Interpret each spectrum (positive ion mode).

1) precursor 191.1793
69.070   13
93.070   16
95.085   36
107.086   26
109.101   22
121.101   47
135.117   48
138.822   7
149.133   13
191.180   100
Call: The ion is C14H23+. Retention 7.6 min.
Peak formulas, by exact mass: 191.180 C14H23+ precursor | 149.133 C11H17+ loss of C3H6 | 135.117 C10H15+ loss of C4H8 | 121.101 C9H13+ loss of C5H10 | 109.101 C8H13+ loss of C6H10 | 107.086 C8H11+ loss of C6H12 | 95.085 C7H11+ loss of C7H12 | 93.070 C7H9+ loss of C7H14 | 69.070 C5H9+

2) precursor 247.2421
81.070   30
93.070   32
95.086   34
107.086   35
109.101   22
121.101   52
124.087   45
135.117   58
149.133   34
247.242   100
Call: The ion is C18H31+. Retention 7.8 min.
Peak formulas, by exact mass: 247.242 C18H31+ precursor | 149.133 C11H17+ loss of C7H14 | 135.117 C10H15+ | 121.101 C9H13+ | 109.101 C8H13+ | 107.086 C8H11+ | 95.086 C7H11+ | 93.070 C7H9+ | 81.070 C6H9+

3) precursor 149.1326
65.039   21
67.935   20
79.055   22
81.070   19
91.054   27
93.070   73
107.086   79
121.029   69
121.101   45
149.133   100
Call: The ion is C11H17+. Retention 7.8 min.
Peak formulas, by exact mass: 149.133 C11H17+ precursor | 121.101 C9H13+ loss of C2H4 | 107.086 C8H11+ loss of C3H6 | 93.070 C7H9+ loss of C4H8 | 91.054 C7H7+ loss of C4H10 | 81.070 C6H9+ loss of C5H8 | 79.055 C6H7+ loss of C5H10 | 65.039 C5H5+ loss of C6H12

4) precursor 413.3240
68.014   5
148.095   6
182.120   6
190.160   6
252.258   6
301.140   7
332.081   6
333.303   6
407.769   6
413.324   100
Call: No confident match or formula. Retention 7.8 min.

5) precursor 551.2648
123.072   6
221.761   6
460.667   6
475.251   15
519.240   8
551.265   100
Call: Not annotated. Retention 8.0 min.

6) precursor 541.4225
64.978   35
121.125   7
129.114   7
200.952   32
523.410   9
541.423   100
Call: Unassigned. Retention 8.0 min.

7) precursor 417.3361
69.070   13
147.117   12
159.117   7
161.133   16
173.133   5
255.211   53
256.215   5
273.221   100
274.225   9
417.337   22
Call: C27H44O3, seen as [M+H]+. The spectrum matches Tigogenin, CC1CCC2(OC1)OC1CC3C4CCC5CC(O)CCC5(C)C4CCC3(C)C1C2C (MSI level 2). Retention 8.4 min.
Peak formulas, by exact mass: 417.337 C27H45O3+ precursor | 273.221 C19H29O+ | 255.211 C19H27+ | 173.133 C13H17+ | 161.133 C12H17+ | 159.117 C12H15+ | 147.117 C11H15+ | 69.070 C5H9+

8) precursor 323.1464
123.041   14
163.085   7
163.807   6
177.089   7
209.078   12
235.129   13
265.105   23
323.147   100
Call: C15H24NaO6+; most likely C15H24O6 as [M+Na]+. No structure assigned. Retention 8.4 min.
Peak formulas, by exact mass: 323.147 C15H24NaO6+ precursor | 265.105 C12H18NaO5+ loss of C3H6O | 209.078 C9H14NaO4+ | 177.089 C9H14NaO2+ | 123.041 C5H8NaO2+

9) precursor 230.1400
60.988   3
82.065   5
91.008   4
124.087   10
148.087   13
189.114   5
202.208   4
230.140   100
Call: The ion is C12H16N5+. Likely class: Diazines. Retention 8.5 min.
Peak formulas, by exact mass: 230.140 C12H16N5+ precursor | 189.114 C10H13N4+ loss of C2H3N | 148.087 C8H10N3+ loss of C4H6N2 | 124.087 C6H10N3+ | 82.065 C5H8N+

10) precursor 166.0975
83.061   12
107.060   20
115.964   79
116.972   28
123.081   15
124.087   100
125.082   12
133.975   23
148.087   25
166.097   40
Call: C8H12N3O+; most likely C8H11N3O as [M+H]+. No structure assigned. Retention 8.6 min.
Peak formulas, by exact mass: 166.097 C8H12N3O+ precursor | 148.087 C8H10N3+ loss of H2O | 124.087 C6H10N3+ loss of C2H2O | 107.060 C6H7N2+ loss of C2H5NO | 83.061 C4H7N2+ loss of C4H5NO

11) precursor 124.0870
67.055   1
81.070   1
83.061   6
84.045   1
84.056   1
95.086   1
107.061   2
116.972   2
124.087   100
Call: The ion is C6H10N3+. Likely class: Diazines. Retention 8.8 min.
Peak formulas, by exact mass: 124.087 C6H10N3+ precursor | 107.061 C6H7N2+ loss of NH3 | 84.056 C3H6N3+ loss of C3H4 | 83.061 C4H7N2+ loss of C2H3N | 67.055 C5H7+ loss of CH3N3

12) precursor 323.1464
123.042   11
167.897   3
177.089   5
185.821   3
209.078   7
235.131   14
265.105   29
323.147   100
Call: C15H24NaO6+; most likely C15H24O6 as [M+Na]+. No structure assigned. Retention 8.9 min.
Peak formulas, by exact mass: 323.147 C15H24NaO6+ precursor | 265.105 C12H18NaO5+ loss of C3H6O | 235.131 C12H20NaO3+ loss of C3H4O3 | 209.078 C9H14NaO4+ | 177.089 C9H14NaO2+ | 123.042 C5H8NaO2+

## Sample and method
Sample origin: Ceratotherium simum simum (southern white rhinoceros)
MS platform: Q Exactive
Method: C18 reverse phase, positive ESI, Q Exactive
Extract: methanol-water (1:1)
Material: feces
Sex: male
Health: healthy
Project: SD Zoo - Rhino fecal samples 2019
